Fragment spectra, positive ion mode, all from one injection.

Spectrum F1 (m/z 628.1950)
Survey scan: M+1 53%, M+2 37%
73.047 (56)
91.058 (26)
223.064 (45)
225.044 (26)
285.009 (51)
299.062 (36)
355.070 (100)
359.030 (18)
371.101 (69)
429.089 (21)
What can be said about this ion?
Unknown. RT 22.1 min. Energy setting: 30.

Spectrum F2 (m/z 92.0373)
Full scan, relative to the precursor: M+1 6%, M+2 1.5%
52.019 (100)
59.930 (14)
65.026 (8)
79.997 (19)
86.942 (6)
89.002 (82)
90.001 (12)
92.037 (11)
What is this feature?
No annotation. RT 22.1 min. Energy setting: 30.

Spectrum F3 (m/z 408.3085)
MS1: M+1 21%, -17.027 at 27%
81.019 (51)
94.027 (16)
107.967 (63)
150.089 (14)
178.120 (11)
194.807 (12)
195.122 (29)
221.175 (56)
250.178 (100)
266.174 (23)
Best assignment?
No confident match or formula. RT 22.2 min. Energy setting: 30.

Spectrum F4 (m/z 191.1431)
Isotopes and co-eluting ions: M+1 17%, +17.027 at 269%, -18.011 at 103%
73.029 (27)
81.070 (13) [C6H9+]
93.070 (21) [C7H9+]
105.963 (22)
107.086 (22) [C8H11+]
123.972 (8)
131.085 (16) [C10H11+]
147.117 (16) [C11H15+]
173.133 (71) [C13H17+]
191.143 (100) [C13H19O+ (precursor)]
Annotation?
Ion formula C13H19O+; adduct and structure open. RT 22.3 min. Energy setting: 30.

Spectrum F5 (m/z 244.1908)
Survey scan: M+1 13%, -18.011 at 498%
81.070 (38) [C6H9+]
83.086 (36) [C6H11+]
95.086 (39) [C7H11+]
107.967 (49)
163.148 (45) [C12H19+]
173.133 (22) [C13H17+]
181.159 (31) [C12H21O+]
209.154 (51) [C13H21O2+]
226.180 (100) [C13H24NO2+]
244.191 (28) [C13H26NO3+ (precursor)]
Best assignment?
Ion formula C13H26NO3+; adduct and structure open. RT 22.3 min. Energy setting: 30.
Structure candidates for C13H25NO3 [M+H]+, most likely first: 0.13 13-amino-13-oxotridecanoic acid, NC(=O)CCCCCCCCCCCC(=O)O (in silico) | 0.87 none of these

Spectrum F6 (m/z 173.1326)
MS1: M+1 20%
79.054 (3) [C6H7+]
91.055 (6) [C7H7+]
105.070 (5) [C8H9+]
105.943 (2)
117.070 (4) [C9H9+]
131.086 (39) [C10H11+]
145.101 (10) [C11H13+]
149.940 (2)
150.014 (2)
173.133 (100) [C13H17+ (precursor)]
Best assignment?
Ion formula C13H17+; adduct and structure open. RT 22.3 min. Energy setting: 30.

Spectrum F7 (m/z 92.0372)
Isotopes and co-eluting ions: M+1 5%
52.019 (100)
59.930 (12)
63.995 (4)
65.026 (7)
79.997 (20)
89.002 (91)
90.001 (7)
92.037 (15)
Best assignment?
Unknown. RT 22.3 min. Energy setting: 30.

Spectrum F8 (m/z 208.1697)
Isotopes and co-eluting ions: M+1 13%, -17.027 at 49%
67.054 (17) [C5H7+]
81.070 (34) [C6H9+]
93.070 (21) [C7H9+]
95.086 (30) [C7H11+]
107.086 (33) [C8H11+]
131.085 (22) [C10H11+]
149.133 (17) [C11H17+]
173.133 (100) [C13H17+]
191.143 (54) [C13H19O+]
208.170 (33) [C13H22NO+ (precursor)]
Best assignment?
Ion formula C13H22NO+; adduct and structure open. RT 22.3 min. Energy setting: 30.

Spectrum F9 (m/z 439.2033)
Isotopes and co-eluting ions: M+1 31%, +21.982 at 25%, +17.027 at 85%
57.070 (20) [C4H9+]
94.864 (1)
107.967 (5)
124.039 (1)
184.889 (4)
269.868 (2)
327.078 (89) [C18H16O4P+]
354.845 (2)
383.141 (37) [C22H24O4P+]
439.204 (100) [C26H32O4P+ (precursor)]
What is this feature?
C26H32O4P+; most likely C26H31O4P as [M+H]+. No structure assigned. RT 22.4 min. Energy setting: 30.
Structure candidates for C26H31O4P [M+H]+, most likely first: 0.16 bis(4-tert-butylphenyl) phenyl phosphate, CC(C)(C)c1ccc(OP(=O)(Oc2ccccc2)Oc2ccc(C(C)(C)C)cc2)cc1 | 0.15 bis(2-tert-butylphenyl) phenyl phosphate, CC(C)(C)c1ccccc1OP(=O)(Oc1ccccc1)Oc1ccccc1C(C)(C)C | 0.05 (2,4-ditert-butylphenyl) diphenyl phosphate, CC(C)(C)c1ccc(OP(=O)(Oc2ccccc2)Oc2ccccc2)c(C(C)(C)C)c1 | 0.03 bis(3-tert-butylphenyl) phenyl phosphate, CC(C)(C)c1cccc(OP(=O)(Oc2ccccc2)Oc2cccc(C(C)(C)C)c2)c1 | 0.61 none of these

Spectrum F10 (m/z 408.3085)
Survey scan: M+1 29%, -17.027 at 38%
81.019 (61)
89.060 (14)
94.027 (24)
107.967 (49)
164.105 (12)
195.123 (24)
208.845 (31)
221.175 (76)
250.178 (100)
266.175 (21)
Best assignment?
No annotation. RT 22.4 min. Energy setting: 30.

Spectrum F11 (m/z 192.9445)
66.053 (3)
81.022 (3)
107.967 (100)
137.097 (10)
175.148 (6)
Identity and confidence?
No annotation. RT 22.6 min. Energy setting: 30.

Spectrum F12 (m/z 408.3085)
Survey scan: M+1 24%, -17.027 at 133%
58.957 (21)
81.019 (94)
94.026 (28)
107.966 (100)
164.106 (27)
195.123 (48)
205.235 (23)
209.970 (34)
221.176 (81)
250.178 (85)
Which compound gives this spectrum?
No annotation. RT 22.6 min. Energy setting: 30.

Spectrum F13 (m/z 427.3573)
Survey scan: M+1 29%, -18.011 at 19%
119.086 (20) [C9H11+]
175.148 (55) [C13H19+]
177.164 (24) [C13H21+]
187.148 (24) [C14H19+]
189.164 (36) [C14H21+]
193.159 (48) [C13H21O+]
201.163 (58) [C15H21+]
215.180 (78) [C16H23+]
409.347 (100) [C29H45O+]
427.356 (53) [C29H47O2+ (precursor)]
Best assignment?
Ion formula C29H47O2+; adduct and structure open. RT 22.6 min. Energy setting: 30.

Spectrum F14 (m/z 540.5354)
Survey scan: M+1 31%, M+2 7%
57.070 (4) [C4H9+]
60.057 (3)
88.076 (7) [C4H10NO+]
102.091 (5) [C5H12NO+]
107.967 (5)
256.264 (33) [C16H34NO+]
283.263 (8) [C18H35O2+]
284.295 (10) [C18H38NO+]
311.295 (37) [C20H39O2+]
540.535 (100) [C34H70NO3+ (precursor)]
Identity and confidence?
Ion formula C34H70NO3+; adduct and structure open. RT 22.7 min. Energy setting: 30.

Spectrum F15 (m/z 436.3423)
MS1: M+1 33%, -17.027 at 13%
63.010 (21)
71.086 (29) [C5H11+]
98.861 (20)
98.984 (72)
107.967 (43)
149.024 (100) [C8H5O3+]
167.034 (33) [C8H7O4+]
210.269 (33)
218.187 (20)
269.984 (22)
Which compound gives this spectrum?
Ion formula C26H46NO4+; adduct and structure open. RT 22.7 min. Energy setting: 30.

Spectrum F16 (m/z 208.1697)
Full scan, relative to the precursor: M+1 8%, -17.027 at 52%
67.054 (17) [C5H7+]
81.071 (32) [C6H9+]
93.070 (21) [C7H9+]
95.086 (29) [C7H11+]
107.085 (35) [C8H11+]
131.086 (20) [C10H11+]
149.133 (18) [C11H17+]
173.133 (100) [C13H17+]
191.143 (57) [C13H19O+]
208.169 (37) [C13H22NO+ (precursor)]
What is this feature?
Ion formula C13H22NO+; adduct and structure open. RT 22.8 min. Energy setting: 30.

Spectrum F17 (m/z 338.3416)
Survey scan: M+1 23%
57.070 (12) [C4H9+]
69.070 (17) [C5H9+]
71.085 (9) [C5H11+]
83.086 (15) [C6H11+]
95.086 (10) [C7H11+]
97.102 (17) [C7H13+]
107.967 (9)
303.303 (21)
321.316 (21) [C22H41O+]
338.342 (100) [C22H44NO+ (precursor)]
Identity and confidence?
[M+H]+ of FA 22:1 amide, C22H43NO. RT 22.8 min. Energy setting: 30.

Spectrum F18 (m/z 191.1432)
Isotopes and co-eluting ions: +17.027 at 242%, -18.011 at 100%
73.028 (34)
79.054 (10) [C6H7+]
93.070 (27) [C7H9+]
105.963 (26)
107.085 (21) [C8H11+]
131.086 (22) [C10H11+]
147.116 (21) [C11H15+]
149.953 (16)
173.133 (86) [C13H17+]
191.143 (100) [C13H19O+ (precursor)]
Identity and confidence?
Ion formula C13H19O+; adduct and structure open. RT 22.8 min. Energy setting: 30.

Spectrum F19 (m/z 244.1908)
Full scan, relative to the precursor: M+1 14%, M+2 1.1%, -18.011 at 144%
55.055 (35) [C4H7+]
69.070 (42) [C5H9+]
81.070 (45) [C6H9+]
83.086 (77) [C6H11+]
97.101 (59) [C7H13+]
107.967 (34)
163.148 (99) [C12H19+]
181.159 (100) [C12H21O+]
226.180 (49) [C13H24NO2+]
244.191 (46) [C13H26NO3+ (precursor)]
Best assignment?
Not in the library, but it fragments like Brassylic acid (O=C(O)CCCCCCCCCCCC(=O)O) offset by -0.9840 = +HN -O. (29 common, 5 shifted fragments) That gives C13H25NO3 ([M+H]+). Most simply O replaced by NH (such as acid to amide), position undetermined. The scaffold is a hypothesis. RT 22.8 min. Energy setting: 30.

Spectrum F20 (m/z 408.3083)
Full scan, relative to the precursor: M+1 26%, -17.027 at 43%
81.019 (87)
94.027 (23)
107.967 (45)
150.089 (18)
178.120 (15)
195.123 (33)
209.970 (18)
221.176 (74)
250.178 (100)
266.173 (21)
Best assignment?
Not annotated. RT 23.0 min. Energy setting: 30.

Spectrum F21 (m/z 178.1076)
73.028 (63) [C3H5O2+]
88.022 (23)
88.076 (15) [C4H10NO+]
106.086 (21) [C4H12NO2+]
114.092 (20) [C6H12NO+]
119.049 (21)
131.995 (9)
132.102 (86) [C6H14NO2+]
160.098 (11)
178.108 (100) [C7H16NO4+ (precursor)]
What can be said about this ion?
Ion formula C7H16NO4+; adduct and structure open. RT 23.0 min. Energy setting: 30.
Structure candidates for C7H15NO4 [M+H]+, most likely first: 0.31 2-[bis(2-hydroxyethyl)amino]ethyl formate, O=COCCN(CCO)CCO | 0.69 none of these

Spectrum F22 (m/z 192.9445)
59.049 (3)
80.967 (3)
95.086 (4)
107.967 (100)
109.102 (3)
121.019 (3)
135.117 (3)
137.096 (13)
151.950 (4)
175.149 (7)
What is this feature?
Not annotated. RT 23.1 min. Energy setting: 30.

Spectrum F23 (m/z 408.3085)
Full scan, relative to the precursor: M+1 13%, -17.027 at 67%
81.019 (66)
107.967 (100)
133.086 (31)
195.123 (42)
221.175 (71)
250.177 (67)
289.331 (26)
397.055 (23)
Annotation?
Not annotated. RT 23.3 min. Energy setting: 30.

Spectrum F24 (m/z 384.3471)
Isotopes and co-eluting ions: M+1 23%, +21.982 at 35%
57.070 (13) [C4H9+]
69.070 (9) [C5H9+]
77.908 (7)
83.086 (9) [C6H11+]
95.086 (9) [C7H11+]
97.102 (11) [C7H13+]
107.967 (7)
303.305 (13) [C22H39+]
321.316 (14) [C22H41O+]
338.342 (100) [C22H44NO+]
Which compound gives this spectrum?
C23H46NO3+; most likely C23H45NO3 as [M+H]+. No structure assigned. Likely class: Fatty Acyls. RT 23.4 min. Energy setting: 30.

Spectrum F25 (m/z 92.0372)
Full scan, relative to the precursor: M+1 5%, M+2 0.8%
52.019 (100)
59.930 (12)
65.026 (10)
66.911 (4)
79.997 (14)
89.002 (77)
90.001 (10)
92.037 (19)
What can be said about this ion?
Not annotated. RT 23.4 min. Energy setting: 30.

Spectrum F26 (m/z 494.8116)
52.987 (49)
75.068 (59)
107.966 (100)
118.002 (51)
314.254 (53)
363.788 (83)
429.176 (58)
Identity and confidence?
No annotation. RT 23.5 min. Energy setting: 30.

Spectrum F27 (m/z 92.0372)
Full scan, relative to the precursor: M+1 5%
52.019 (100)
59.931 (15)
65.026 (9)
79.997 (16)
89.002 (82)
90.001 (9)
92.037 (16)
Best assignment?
Unknown. RT 23.7 min. Energy setting: 30.

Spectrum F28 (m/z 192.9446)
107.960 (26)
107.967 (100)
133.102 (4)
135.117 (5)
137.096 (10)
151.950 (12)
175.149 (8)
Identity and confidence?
No annotation. RT 23.8 min. Energy setting: 30.

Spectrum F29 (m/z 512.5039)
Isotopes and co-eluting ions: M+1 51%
56.942 (3)
57.070 (5) [C4H9+]
88.076 (6) [C4H10NO+]
102.092 (3) [C5H12NO+]
107.967 (5)
235.240 (3)
242.292 (3)
256.263 (35) [C16H34NO+]
283.263 (36) [C18H35O2+]
512.504 (100) [C32H66NO3+ (precursor)]
Which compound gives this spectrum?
Ion formula C32H66NO3+; adduct and structure open. RT 23.9 min. Energy setting: 30.

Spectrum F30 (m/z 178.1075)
73.029 (49) [C3H5O2+]
88.022 (20)
88.076 (17) [C4H10NO+]
106.087 (21) [C4H12NO2+]
106.141 (11)
119.049 (17)
132.102 (60) [C6H14NO2+]
160.099 (11)
178.108 (100) [C7H16NO4+ (precursor)]
Which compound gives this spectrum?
Ion formula C7H16NO4+; adduct and structure open. RT 23.9 min. Energy setting: 30.
Structure candidates for C7H15NO4 [M+H]+, most likely first: 0.31 2-[bis(2-hydroxyethyl)amino]ethyl formate, O=COCCN(CCO)CCO | 0.69 none of these

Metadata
Acquired on: Thermo Q Exactive Orbitrap
Study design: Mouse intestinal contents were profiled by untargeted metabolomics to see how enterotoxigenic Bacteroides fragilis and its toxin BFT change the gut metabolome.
Run type: pooled QC
This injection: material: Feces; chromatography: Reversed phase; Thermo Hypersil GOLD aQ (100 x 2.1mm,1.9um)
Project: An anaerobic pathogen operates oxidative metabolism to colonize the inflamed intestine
